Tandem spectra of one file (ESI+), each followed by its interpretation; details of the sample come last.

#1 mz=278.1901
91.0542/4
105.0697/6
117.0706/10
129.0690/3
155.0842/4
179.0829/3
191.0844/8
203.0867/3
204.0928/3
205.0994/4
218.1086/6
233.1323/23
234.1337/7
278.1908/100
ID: Ion formula C20H24N+; adduct and structure open. Class: Dibenzocycloheptenes. Confidence 1.00. Retention 4.2 min.
Peak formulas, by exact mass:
278.1908: C20H24N+ (precursor)
233.1323: C18H17+
218.1086: C17H14+•
205.0994: C16H13+
204.0928: C16H12+•
191.0844: C15H11+
155.0842: C12H11+
129.0690: C10H9+
117.0706: C9H9+
105.0697: C8H9+
91.0542: C7H7+

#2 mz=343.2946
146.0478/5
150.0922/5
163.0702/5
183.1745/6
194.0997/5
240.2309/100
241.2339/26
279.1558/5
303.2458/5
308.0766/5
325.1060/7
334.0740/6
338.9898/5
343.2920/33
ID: Ion formula C19H39N2O3+; adduct and structure open. Class: Carboxylic acids and derivatives. Confidence 0.99. Retention 4.8 min.
Peak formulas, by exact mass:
343.2920: C19H39N2O3+ (precursor)
240.2309: C15H30NO+
183.1745: C12H23O+

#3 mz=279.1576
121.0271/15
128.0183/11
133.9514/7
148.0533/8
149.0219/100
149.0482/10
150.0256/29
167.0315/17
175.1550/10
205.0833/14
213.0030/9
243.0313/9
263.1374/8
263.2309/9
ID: C16H23O4+; most likely C16H22O4 as [M+H]+. No structure assigned. Class: Benzene and substituted derivatives. Confidence 0.94. Retention 6.5 min.
Peak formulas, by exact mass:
149.0219: C8H5O3+
121.0271: C7H5O2+

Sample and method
Organism or sample type: Homo sapiens
MS platform: maXis
Method: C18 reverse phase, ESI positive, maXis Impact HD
Material: skin swab, pinky finger
Extract: ethanol-water (1:1)
Dataset: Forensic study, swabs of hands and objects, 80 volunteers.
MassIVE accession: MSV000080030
